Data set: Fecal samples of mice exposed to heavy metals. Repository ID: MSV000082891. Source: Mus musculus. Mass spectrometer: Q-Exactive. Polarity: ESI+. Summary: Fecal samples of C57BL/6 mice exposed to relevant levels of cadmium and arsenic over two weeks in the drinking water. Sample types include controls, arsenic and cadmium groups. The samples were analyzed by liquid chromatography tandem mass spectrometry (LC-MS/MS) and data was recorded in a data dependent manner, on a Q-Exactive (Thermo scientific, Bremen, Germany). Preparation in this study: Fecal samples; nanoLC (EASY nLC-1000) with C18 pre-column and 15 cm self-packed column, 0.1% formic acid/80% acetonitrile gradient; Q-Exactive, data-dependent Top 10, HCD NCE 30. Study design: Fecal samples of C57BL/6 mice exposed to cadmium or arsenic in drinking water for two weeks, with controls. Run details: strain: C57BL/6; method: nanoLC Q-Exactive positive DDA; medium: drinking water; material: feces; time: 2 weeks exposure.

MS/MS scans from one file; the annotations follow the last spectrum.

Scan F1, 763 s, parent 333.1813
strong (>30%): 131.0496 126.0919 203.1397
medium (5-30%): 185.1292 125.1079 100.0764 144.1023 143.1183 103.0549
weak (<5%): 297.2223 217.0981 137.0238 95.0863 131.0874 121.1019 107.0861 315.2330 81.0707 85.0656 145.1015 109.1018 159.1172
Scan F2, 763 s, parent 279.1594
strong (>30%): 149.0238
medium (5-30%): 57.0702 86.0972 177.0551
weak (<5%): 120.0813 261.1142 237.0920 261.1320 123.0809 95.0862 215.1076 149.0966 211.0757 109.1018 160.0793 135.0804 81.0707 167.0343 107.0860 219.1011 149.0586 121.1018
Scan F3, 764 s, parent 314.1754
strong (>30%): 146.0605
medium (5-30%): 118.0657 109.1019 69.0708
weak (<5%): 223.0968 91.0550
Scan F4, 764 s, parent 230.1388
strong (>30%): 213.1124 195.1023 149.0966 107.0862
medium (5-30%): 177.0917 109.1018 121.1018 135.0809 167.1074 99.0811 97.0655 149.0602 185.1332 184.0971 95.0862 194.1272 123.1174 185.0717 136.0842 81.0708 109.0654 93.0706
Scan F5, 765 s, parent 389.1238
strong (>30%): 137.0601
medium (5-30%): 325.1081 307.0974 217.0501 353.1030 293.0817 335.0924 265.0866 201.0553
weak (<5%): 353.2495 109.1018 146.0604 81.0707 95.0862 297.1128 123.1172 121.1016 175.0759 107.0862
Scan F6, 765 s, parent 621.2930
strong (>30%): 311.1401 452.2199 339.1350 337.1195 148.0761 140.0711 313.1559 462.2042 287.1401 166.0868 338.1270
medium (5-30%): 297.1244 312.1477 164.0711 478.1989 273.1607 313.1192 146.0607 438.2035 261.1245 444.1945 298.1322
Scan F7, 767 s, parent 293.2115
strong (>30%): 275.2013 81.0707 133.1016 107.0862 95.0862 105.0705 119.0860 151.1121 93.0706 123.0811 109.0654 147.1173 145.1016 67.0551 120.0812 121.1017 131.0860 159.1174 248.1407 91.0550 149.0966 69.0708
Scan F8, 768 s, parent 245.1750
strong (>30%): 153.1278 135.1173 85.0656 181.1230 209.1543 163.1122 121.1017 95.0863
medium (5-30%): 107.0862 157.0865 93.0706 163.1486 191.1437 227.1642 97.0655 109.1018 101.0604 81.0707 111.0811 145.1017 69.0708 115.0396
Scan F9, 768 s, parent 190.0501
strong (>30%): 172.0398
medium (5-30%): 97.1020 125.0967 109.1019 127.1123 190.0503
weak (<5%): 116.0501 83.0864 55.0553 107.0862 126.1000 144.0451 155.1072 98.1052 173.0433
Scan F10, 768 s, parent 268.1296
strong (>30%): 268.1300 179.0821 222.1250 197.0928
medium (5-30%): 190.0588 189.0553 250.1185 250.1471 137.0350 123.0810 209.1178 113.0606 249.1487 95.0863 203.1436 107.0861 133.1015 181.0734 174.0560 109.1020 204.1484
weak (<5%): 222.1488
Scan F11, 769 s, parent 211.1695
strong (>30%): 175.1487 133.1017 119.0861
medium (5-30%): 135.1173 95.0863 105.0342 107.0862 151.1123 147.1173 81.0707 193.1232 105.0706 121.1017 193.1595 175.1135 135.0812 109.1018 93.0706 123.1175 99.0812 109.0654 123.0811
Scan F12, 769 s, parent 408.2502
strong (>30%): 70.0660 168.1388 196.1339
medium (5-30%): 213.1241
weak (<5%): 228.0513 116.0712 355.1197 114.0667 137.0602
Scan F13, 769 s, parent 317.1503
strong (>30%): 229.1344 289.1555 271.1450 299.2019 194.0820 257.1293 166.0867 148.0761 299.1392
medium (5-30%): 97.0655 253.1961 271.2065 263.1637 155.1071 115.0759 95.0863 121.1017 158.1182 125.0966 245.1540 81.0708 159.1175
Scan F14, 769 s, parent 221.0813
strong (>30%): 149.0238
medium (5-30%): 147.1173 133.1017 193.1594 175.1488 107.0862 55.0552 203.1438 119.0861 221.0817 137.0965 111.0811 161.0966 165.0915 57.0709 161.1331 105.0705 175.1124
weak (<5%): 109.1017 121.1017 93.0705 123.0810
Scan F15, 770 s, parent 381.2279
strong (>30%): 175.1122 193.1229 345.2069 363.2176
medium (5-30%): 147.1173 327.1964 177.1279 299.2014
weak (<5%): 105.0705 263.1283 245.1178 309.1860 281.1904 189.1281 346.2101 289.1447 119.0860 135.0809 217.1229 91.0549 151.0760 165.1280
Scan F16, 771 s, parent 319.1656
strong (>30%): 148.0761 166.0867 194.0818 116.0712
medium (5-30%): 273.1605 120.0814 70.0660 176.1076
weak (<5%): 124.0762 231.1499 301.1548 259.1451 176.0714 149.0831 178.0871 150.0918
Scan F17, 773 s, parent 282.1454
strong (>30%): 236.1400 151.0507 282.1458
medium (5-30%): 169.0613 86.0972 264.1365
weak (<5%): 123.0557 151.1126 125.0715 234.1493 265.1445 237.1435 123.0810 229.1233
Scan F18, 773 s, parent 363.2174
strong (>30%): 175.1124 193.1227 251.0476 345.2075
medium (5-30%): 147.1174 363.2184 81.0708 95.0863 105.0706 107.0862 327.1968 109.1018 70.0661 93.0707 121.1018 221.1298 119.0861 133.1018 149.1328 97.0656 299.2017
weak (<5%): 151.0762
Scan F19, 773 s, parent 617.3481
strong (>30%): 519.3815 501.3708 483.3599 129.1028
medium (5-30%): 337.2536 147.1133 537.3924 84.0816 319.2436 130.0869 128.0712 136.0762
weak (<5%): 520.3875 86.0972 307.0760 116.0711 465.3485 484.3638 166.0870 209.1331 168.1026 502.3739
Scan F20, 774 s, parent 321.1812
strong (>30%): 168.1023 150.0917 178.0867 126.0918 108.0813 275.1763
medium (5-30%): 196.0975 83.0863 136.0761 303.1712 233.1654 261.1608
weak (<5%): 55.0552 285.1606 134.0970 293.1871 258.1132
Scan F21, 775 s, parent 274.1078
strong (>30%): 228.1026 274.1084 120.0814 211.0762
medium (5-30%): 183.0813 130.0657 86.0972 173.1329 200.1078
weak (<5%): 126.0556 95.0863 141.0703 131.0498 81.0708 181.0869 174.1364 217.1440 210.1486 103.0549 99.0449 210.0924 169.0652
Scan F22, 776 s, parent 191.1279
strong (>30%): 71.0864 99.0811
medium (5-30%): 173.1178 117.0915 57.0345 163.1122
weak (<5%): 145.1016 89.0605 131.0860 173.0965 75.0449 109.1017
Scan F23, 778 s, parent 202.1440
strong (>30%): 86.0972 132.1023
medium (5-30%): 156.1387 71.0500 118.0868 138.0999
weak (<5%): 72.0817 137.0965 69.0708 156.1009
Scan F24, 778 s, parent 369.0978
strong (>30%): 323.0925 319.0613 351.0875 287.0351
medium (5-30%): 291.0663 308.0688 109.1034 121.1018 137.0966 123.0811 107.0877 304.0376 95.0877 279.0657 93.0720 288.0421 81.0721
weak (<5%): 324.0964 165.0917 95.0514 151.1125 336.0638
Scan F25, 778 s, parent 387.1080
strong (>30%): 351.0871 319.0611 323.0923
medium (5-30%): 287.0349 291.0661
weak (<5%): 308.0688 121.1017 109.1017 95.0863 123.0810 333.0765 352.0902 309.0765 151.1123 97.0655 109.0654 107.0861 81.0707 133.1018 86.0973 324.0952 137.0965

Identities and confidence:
F1 (333.1813): Likely formula C18H24N2O4 ([M+H]+, ion C18H25N2O4+). Class: Cinnamic acids and derivatives.
Annotated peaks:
100.0764 C5H10NO+
103.0549 C8H7+
125.1079 C7H13N2+
126.0919 C7H12NO+
131.0496 C9H7O+
143.1183 C7H15N2O+
144.1023 C7H14NO2+
185.1292 C9H17N2O2+
203.1397 C9H19N2O3+
F2 (279.1594): Likely formula C16H22O4 ([M+H]+, ion C16H23O4+). Class: Benzene and substituted derivatives.
Annotated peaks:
57.0702 C4H9+
149.0238 C8H5O3+
177.0551 C10H9O3+
Candidates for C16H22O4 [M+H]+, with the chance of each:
Octyl hydrogen phthalate, CCCCCCCCOC(=O)c1ccccc1C(=O)O, p=0.10
Diisobutyl phthalate, CC(C)COC(=O)c1ccccc1C(=O)OCC(C)C, p=0.07
Dibutyl phthalate, CCCCOC(=O)c1ccccc1C(=O)OCCCC, p=0.04
none of these, p=0.79
F3 (314.1754): Ion formula C19H24NO3+; adduct and structure open.
Annotated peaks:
69.0708 C5H9+
109.1019 C8H13+
118.0657 C8H8N+
146.0605 C9H8NO+
F4 (230.1388): Ion formula C11H20NO4+; adduct and structure open.
Annotated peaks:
81.0708 C6H9+
93.0706 C7H9+
95.0862 C7H11+
97.0655 C6H9O+
99.0811 C6H11O+
107.0862 C8H11+
109.0654 C7H9O+
109.1018 C8H13+
121.1018 C9H13+
123.1174 C9H15+
135.0809 C9H11O+ loss of C2H9NO3
149.0602 C9H9O2+ loss of C2H11NO2
149.0966 C10H13O+ loss of CH7NO3
167.1074 C10H15O2+ loss of CH5NO2
177.0917 C11H13O2+ loss of 2 H2O + NH3
184.0971 C9H14NO3+ loss of C2H6O
195.1023 C11H15O3+ loss of H2O + NH3
213.1124 C11H17O4+ loss of NH3
F5 (389.1238): Likely formula C20H20O8 ([M+H]+, ion C20H21O8+).
Annotated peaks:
137.0601 C8H9O2+
201.0553 C12H9O3+
217.0501 C12H9O4+
265.0866 C17H13O3+
293.0817 C18H13O4+ loss of C2H8O4
307.0974 C19H15O4+ loss of CH6O4
325.1081 C19H17O5+ loss of CH2O2 + H2O
335.0924 C20H15O5+ loss of 3 H2O
353.1030 C20H17O6+ loss of 2 H2O
F6 (621.2930): Likely formula C33H40N4O8 ([M+H]+, ion C33H41N4O8+). Class: Tetrapyrroles and derivatives.
Annotated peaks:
140.0711 C7H10NO2+
146.0607 C9H8NO+
148.0761 C9H10NO+
164.0711 C9H10NO2+
166.0868 C9H12NO2+
261.1245 C14H17N2O3+
273.1607 C16H21N2O2+
287.1401 C16H19N2O3+
297.1244 C17H17N2O3+
311.1401 C18H19N2O3+
312.1477 C18H20N2O3+•
313.1192 C17H17N2O4+
313.1559 C18H21N2O3+
337.1195 C19H17N2O4+
338.1270 C16H20NO7+
339.1350 C19H19N2O4+
438.2035 C24H28N3O5+
444.1945 C26H26N3O4+
452.2199 C25H30N3O5+
462.2042 C26H28N3O5+
478.1989 C26H28N3O6+
F7 (293.2115): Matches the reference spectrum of FA 18:2;O3: C18H32O5, ion [M+H-2H2O]+. Belongs to fatty acid.
Annotated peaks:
67.0551 C5H7+
69.0708 C5H9+
81.0707 C6H9+
91.0550 C7H7+
93.0706 C7H9+
95.0862 C7H11+
105.0705 C8H9+
107.0862 C8H11+
109.0654 C7H9O+
119.0860 C9H11+
121.1017 C9H13+
123.0811 C8H11O+
131.0860 C10H11+
133.1016 C10H13+
145.1016 C11H13+
147.1173 C11H15+
149.0966 C10H13O+
151.1121 C10H15O+
159.1174 C12H15+
275.2013 C18H27O2+ loss of H2O
F8 (245.1750): Likely formula C13H24O4 ([M+H]+, ion C13H25O4+).
Annotated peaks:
69.0708 C5H9+
81.0707 C6H9+
85.0656 C5H9O+
93.0706 C7H9+
95.0863 C7H11+
97.0655 C6H9O+
101.0604 C5H9O2+
107.0862 C8H11+
109.1018 C8H13+
111.0811 C7H11O+
115.0396 C5H7O3+
121.1017 C9H13+
135.1173 C10H15+
145.1017 C11H13+
153.1278 C10H17O+ loss of C3H8O3
157.0865 C8H13O3+ loss of C5H12O
163.1122 C11H15O+ loss of C2H10O3
163.1486 C12H19+ loss of CH6O4
181.1230 C11H17O2+ loss of C2H8O2
191.1437 C13H19O+ loss of 3 H2O
209.1543 C13H21O2+ loss of 2 H2O
Candidates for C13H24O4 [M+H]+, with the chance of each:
Brassylic acid, O=C(O)CCCCCCCCCCCC(=O)O, p=0.07
Trihomononactic acid, CCCC(O)C(C)C1CCC(C(C)C(=O)O)O1, p=0.04
none of these, p=0.89
F9 (190.0501): Likely formula C10H7NO3 ([M+H]+, ion C10H8NO3+).
Annotated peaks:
116.0501 C8H6N+ loss of C2H2O3
172.0398 C10H6NO2+ loss of H2O
190.0503 precursor
F10 (268.1296): Likely formula C12H17N3O4 ([M+H]+, ion C12H18N3O4+).
Annotated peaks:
95.0863 C7H11+
107.0861 C8H11+
109.1020 C8H13+
113.0606 C6H9O2+
123.0810 C8H11O+
133.1015 C10H13+
137.0350 C6H5N2O2+
174.0560 C10H8NO2+ loss of C2H10N2O2
179.0821 C9H11N2O2+ loss of C3H7NO2
189.0553 C11H9O3+ loss of CH9N3O
197.0928 C9H13N2O3+ loss of C3H5NO
222.1250 C11H16N3O2+ loss of CH2O2
268.1300 precursor
F11 (211.1695): Likely formula C13H22O2 ([M+H]+, ion C13H23O2+).
Annotated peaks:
81.0707 C6H9+
93.0706 C7H9+
95.0863 C7H11+
99.0812 C6H11O+
105.0706 C8H9+
107.0862 C8H11+
109.0654 C7H9O+
109.1018 C8H13+
121.1017 C9H13+ loss of C4H10O2
123.0811 C8H11O+ loss of C5H12O
123.1175 C9H15+ loss of C4H8O2
133.1017 C10H13+ loss of C3H10O2
135.1173 C10H15+ loss of C3H8O2
147.1173 C11H15+ loss of C2H8O2
151.1123 C10H15O+ loss of C3H8O
175.1487 C13H19+ loss of 2 H2O
193.1595 C13H21O+ loss of H2O
F12 (408.2502): Likely formula C21H33N3O5 ([M+H]+, ion C21H34N3O5+).
Annotated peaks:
70.0660 C4H8N+
168.1388 C10H18NO+
196.1339 C11H18NO2+
213.1241 C10H17N2O3+
Candidates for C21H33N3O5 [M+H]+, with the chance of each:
CC(C)CCC(=O)N1CCCC1C(=O)N1CCCC1C(=O)N1CCCC1C(=O)O (in silico), p=0.20
none of these, p=0.80
F13 (317.1503): Likely formula C17H20N2O4 ([M+H]+, ion C17H21N2O4+).
Annotated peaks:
81.0708 C6H9+
95.0863 C7H11+
97.0655 C6H9O+
115.0759 C6H11O2+
121.1017 C9H13+
125.0966 C8H13O+
148.0761 C9H10NO+
155.1071 C9H15O2+
158.1182 C8H16NO2+
159.1175 C12H15+
166.0867 C9H12NO2+
194.0820 C10H12NO3+
229.1344 C14H17N2O+ loss of C3H4O3
245.1540 C16H21O2+ loss of CN2O2
257.1293 C15H17N2O2+ loss of C2H4O2
271.1450 C16H19N2O2+ loss of CH2O2
289.1555 C16H21N2O3+ loss of CO
F14 (221.0813): Ion formula C12H13O4+; adduct and structure open.
Annotated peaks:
55.0552 C4H7+
57.0709 C4H9+
93.0705 C7H9+
105.0705 C8H9+
107.0862 C8H11+
119.0861 C9H11+
121.1017 C9H13+ loss of C3O4
133.1017 C10H13+ loss of C2O4
137.0965 C9H13O+ loss of C3O3
149.0238 C8H5O3+ loss of C4H8O
165.0915 C10H13O2+ loss of C2O2
221.0817 precursor
F15 (381.2279): Ion formula C21H33O6+; adduct and structure open.
Annotated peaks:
105.0705 C8H9+
147.1173 C11H15+
175.1122 C12H15O+
177.1279 C12H17O+
193.1229 C12H17O2+
299.2014 C20H27O2+ loss of CH6O4
327.1964 C21H27O3+ loss of 3 H2O
345.2069 C21H29O4+ loss of 2 H2O
363.2176 C21H31O5+ loss of H2O
F16 (319.1656): Likely formula C17H22N2O4 ([M+H]+, ion C17H23N2O4+).
Annotated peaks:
70.0660 C4H8N+
116.0712 C5H10NO2+
120.0814 C8H10N+
124.0762 C7H10NO+
148.0761 C9H10NO+
166.0867 C9H12NO2+
176.1076 C11H14NO+
194.0818 C10H12NO3+
231.1499 C14H19N2O+ loss of C3H4O3
273.1605 C16H21N2O2+ loss of CH2O2
F17 (282.1454): Likely formula C13H19N3O4 ([M+H]+, ion C13H20N3O4+). Class: Carboxylic acids and derivatives.
Annotated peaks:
86.0972 C5H12N+
151.0507 C7H7N2O2+
169.0613 C7H9N2O3+
236.1400 C12H18N3O2+ loss of CH2O2
264.1365 C13H18N3O3+ loss of H2O
282.1458 precursor
Candidates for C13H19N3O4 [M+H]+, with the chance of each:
CCC(C)C(NC(=O)c1cc(N)cc(N)c1O)C(=O)O (in silico), p=0.12
none of these, p=0.88
F18 (363.2174): Ion formula C21H31O5+; adduct and structure open.
Annotated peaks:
81.0708 C6H9+
93.0707 C7H9+
95.0863 C7H11+
97.0656 C6H9O+
105.0706 C8H9+
107.0862 C8H11+
109.1018 C8H13+
119.0861 C9H11+
121.1018 C9H13+
133.1018 C10H13+
147.1174 C11H15+
149.1328 C11H17+
151.0762 C9H11O2+
175.1124 C12H15O+
193.1227 C12H17O2+
299.2017 C20H27O2+ loss of CH2O2 + H2O
327.1968 C21H27O3+ loss of 2 H2O
345.2075 C21H29O4+ loss of H2O
363.2184 precursor
Candidates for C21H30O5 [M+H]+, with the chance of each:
Poststerone, CC(=O)C1CCC2(O)C3=CC(=O)C4CC(O)C(O)CC4(C)C3CCC12C, p=0.12
Chaetopenoid D, CCC(C=CC=CC(=O)OC1C=CC2=CC(O)C(O)CC2(C)C1C)CO, p=0.11
none of these, p=0.77
F19 (617.3481): Likely formula C30H52N2O9S ([M+H]+, ion C30H53N2O9S+). Class: Steroids and steroid derivatives.
Annotated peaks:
84.0816 C5H10N+
86.0972 C5H12N+
128.0712 C6H10NO2+
129.1028 C6H13N2O+
130.0869 C6H12NO2+
136.0762 C8H10NO+
147.1133 C6H15N2O2+
483.3599 C27H49NO6+•
519.3815 C30H51N2O5+ loss of H2O4S
537.3924 C30H53N2O6+ loss of SO3
Candidates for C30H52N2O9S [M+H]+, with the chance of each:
CC(CCC(=O)NC(CCCCN)C(=O)O)C1CCC2C3C(O)CC4CC(OS(=O)(=O)O)CCC4(C)C3CC(O)C12C (in silico), p=0.11
none of these, p=0.89
F20 (321.1812): Likely formula C17H24N2O4 ([M+H]+, ion C17H25N2O4+).
Annotated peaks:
55.0552 C4H7+
83.0863 C6H11+
108.0813 C7H10N+
126.0918 C7H12NO+
136.0761 C8H10NO+
150.0917 C9H12NO+
168.1023 C9H14NO2+
178.0867 C10H12NO2+
196.0975 C10H14NO3+
233.1654 C14H21N2O+ loss of C3H4O3
261.1608 C15H21N2O2+ loss of C2H4O2
275.1763 C16H23N2O2+ loss of CH2O2
303.1712 C17H23N2O3+ loss of H2O
F21 (274.1078): Likely formula C15H15NO4 ([M+H]+, ion C15H16NO4+). Class: Carboxylic acids and derivatives.
Annotated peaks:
81.0708 C6H9+
95.0863 C7H11+
120.0814 C8H10N+
126.0556 C6H8NO2+
130.0657 C9H8N+
131.0498 C9H7O+
141.0703 C11H9+
181.0869 C10H13O3+ loss of C5H3NO
183.0813 C13H11O+ loss of C2H5NO3
200.1078 C13H14NO+ loss of C2H2O3
211.0762 C14H11O2+ loss of CH5NO2
228.1026 C14H14NO2+ loss of CH2O2
274.1084 precursor
F22 (191.1279): Likely formula C9H18O4 ([M+H]+, ion C9H19O4+).
Annotated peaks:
57.0345 C3H5O+
71.0864 C5H11+
99.0811 C6H11O+ loss of C3H8O3
117.0915 C6H13O2+ loss of C3H6O2
173.1178 C9H17O3+ loss of H2O
Candidates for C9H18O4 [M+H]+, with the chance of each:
[(2R)-2,3-dihydroxypropyl] hexanoate, CCCCCC(=O)OCC(O)CO, p=0.49
none of these, p=0.51
F23 (202.1440): Likely formula C10H19NO3 ([M+H]+, ion C10H20NO3+). Class: Carboxylic acids and derivatives.
Annotated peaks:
71.0500 C4H7O+
72.0817 C4H10N+
86.0972 C5H12N+
118.0868 C5H12NO2+ loss of C5H8O
132.1023 C6H14NO2+ loss of C4H6O
156.1387 C9H18NO+ loss of CH2O2
F24 (369.0978): Likely formula C20H16O7 ([M+H]+, ion C20H17O7+).
Annotated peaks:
123.0811 C8H11O+
279.0657 C17H11O4+ loss of C3H6O3
291.0663 C18H11O4+ loss of C2H6O3
308.0688 C18H12O5+•
319.0613 C19H11O5+ loss of CH6O2
323.0925 C19H15O5+ loss of CH2O2
351.0875 C20H15O6+ loss of H2O
F25 (387.1080): Likely formula C20H18O8 ([M+H]+, ion C20H19O8+).
Annotated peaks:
95.0863 C7H11+
109.1017 C8H13+
121.1017 C9H13+
291.0661 C18H11O4+ loss of C2H8O4
319.0611 C19H11O5+ loss of CH8O3
323.0923 C19H15O5+ loss of CH2O2 + H2O
351.0871 C20H15O6+ loss of 2 H2O
Candidates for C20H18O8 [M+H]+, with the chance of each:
Diferulic acid, COc1cc(C=CC(=O)O)cc(-c2cc(C=CC(=O)O)cc(OC)c2O)c1O, p=0.11
beta-Rhodomycinone, CCC1(O)CC(O)c2c(O)c3c(c(O)c2C1O)C(=O)c1cccc(O)c1C3=O, p=0.03
none of these, p=0.86
